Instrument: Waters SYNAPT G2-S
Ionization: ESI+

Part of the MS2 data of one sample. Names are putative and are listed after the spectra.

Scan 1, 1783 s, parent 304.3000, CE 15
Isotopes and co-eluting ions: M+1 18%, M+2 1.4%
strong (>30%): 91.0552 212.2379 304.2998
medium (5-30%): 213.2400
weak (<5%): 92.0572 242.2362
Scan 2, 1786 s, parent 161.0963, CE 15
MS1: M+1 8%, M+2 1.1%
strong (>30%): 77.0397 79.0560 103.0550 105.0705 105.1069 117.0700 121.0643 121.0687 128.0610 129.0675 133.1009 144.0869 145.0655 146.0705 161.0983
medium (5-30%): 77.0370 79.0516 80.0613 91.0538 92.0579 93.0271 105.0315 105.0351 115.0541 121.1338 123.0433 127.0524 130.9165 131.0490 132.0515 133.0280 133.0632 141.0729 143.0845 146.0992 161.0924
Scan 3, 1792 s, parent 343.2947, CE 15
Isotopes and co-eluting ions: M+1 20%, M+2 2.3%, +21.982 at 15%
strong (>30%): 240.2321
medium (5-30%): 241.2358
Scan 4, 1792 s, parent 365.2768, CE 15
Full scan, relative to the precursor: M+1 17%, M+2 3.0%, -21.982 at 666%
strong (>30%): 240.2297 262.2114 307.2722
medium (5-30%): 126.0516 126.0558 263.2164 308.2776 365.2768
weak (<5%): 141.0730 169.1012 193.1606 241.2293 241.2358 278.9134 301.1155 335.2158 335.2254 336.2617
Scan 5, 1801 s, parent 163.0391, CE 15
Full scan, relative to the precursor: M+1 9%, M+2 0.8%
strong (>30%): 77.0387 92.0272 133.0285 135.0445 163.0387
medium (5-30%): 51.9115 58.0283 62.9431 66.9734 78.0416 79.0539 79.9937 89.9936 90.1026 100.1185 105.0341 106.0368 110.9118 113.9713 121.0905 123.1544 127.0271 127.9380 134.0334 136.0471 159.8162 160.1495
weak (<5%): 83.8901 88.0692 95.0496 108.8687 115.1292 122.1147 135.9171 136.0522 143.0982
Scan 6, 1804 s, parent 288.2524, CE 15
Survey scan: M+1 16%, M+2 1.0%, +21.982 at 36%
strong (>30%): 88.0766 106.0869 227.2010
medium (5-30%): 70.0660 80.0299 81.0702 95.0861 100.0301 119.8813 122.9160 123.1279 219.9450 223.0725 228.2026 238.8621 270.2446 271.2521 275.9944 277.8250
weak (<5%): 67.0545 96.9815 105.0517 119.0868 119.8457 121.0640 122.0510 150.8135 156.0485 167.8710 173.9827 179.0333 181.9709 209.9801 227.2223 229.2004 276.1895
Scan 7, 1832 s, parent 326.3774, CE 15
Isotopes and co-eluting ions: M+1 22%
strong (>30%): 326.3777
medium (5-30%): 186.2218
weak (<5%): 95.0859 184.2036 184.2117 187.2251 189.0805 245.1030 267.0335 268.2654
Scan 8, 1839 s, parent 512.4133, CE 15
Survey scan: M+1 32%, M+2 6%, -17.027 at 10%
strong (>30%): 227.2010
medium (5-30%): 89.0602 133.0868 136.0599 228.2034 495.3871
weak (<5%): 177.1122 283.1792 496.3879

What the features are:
1 (304.3000): [M]+ of C21H38N: Benzododecinium, CCCCCCCCCCCC[N+](C)(C)Cc1ccccc1, or an isomer much like it. Class: Benzene and substituted derivatives.
Fragment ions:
  91.0552: C7H7+
  212.2379: C14H30N+ loss of C7H8
  304.2998: precursor
Candidates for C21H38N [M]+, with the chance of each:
  0.96 Benzododecinium, CCCCCCCCCCCC[N+](C)(C)Cc1ccccc1
  0.04 other
2 (161.0963): Best ion formula, uncertain: C11H13O+.
Fragment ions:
  77.0370: C6H5+ loss of C5H8O
  77.0397: C6H5+ loss of C5H8O
  91.0538: C7H7+ loss of C4H6O
  103.0550: C8H7+ loss of C3H6O
  105.0315: C7H5O+ loss of C4H8
  105.0705: C8H9+ loss of C3H4O
  115.0541: C9H7+ loss of C2H6O
  117.0700: C9H9+ loss of C2H4O
  121.0643: C8H9O+ loss of C3H4
  127.0524: C10H7+ loss of CH6O
  129.0675: C10H9+ loss of CH4O
  131.0490: C9H7O+ loss of C2H6
  133.0632: C9H9O+ loss of C2H4
  133.1009: C10H13+ loss of CO
  143.0845: C11H11+ loss of H2O
  145.0655: C10H9O+ loss of CH4
3 (343.2947): Ion formula C19H39N2O3+; adduct and structure open. Class: Carboxylic acids and derivatives. Estimated probability 1.00.
Fragment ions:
  240.2321: C15H30NO+
4 (365.2768): [M+Na]+ of C19H38N2O3: Lauramidopropyl betaine, CCCCCCCCCCCC(=O)NCCC[N+](C)(C)CC(=O)[O-], or an isomer much like it. Class: Carboxylic acids and derivatives.
Fragment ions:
  126.0516: C4H9NNaO2+
  126.0558: C6H8NO2+
  240.2297: C15H30NO+
  262.2114: C15H29NNaO+
  365.2768: precursor
Candidates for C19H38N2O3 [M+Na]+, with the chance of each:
  0.93 Lauramidopropyl betaine, CCCCCCCCCCCC(=O)NCCC[N+](C)(C)CC(=O)[O-]
  0.07 other
5 (163.0391): Likely formula C9H6O3 ([M+H]+, ion C9H7O3+).
Fragment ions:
  77.0387: C6H5+ loss of C3H2O3
  79.0539: C6H7+ loss of C3O3
  105.0341: C7H5O+ loss of C2H2O2
  133.0285: C8H5O2+ loss of CH2O
  135.0445: C8H7O2+ loss of CO
  163.0387: precursor
Candidates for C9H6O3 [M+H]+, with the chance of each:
  0.23 3-hydroxycumarine, O=c1oc2ccccc2cc1O
  0.07 4-Methylphthalic anhydride, Cc1ccc2c(c1)C(=O)OC2=O
  0.05 3-Methylphthalic anhydride, Cc1cccc2c1C(=O)OC2=O
  0.65 other
6 (288.2524): [M+H]+ of C16H33NO3. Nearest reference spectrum Lauryl diethanolamide, OCCN(CCO)C(=O)CCCCCCCCCCC; the fit is partial, so an isomer is as likely. Chain, branch and double-bond positions are not determined.
Fragment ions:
  67.0545: C5H7+
  70.0660: C4H8N+
  81.0702: C6H9+
  88.0766: C4H10NO+
  95.0861: C7H11+
  106.0869: C4H12NO2+
  227.2010: C14H27O2+ loss of C2H7NO
  270.2446: C16H32NO2+ loss of H2O
7 (326.3774): [M]+ of C22H48N: Didecyl-dimethylammonium, CCCCCCCCCC[N+](C)(C)CCCCCCCCCC, or an isomer much like it. Class: Organonitrogen compounds.
Fragment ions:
  186.2218: C12H28N+
  326.3777: precursor
Candidates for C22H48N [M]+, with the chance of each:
  0.44 Didecyl-dimethylammonium, CCCCCCCCCC[N+](C)(C)CCCCCCCCCC
  0.56 other
8 (512.4133): Likely formula C26H54O8 ([M+NH4]+, ion C26H58NO8+).
Fragment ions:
  89.0602: C4H9O2+
  133.0868: C6H13O3+
  227.2010: C14H27O2+
  495.3871: C26H55O8+ loss of NH3
Candidates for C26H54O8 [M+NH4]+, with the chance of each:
  0.49 Dodecylheptaglycol, CCCCCCCCCCCCOCCOCCOCCOCCOCCOCCOCCO
  0.51 other
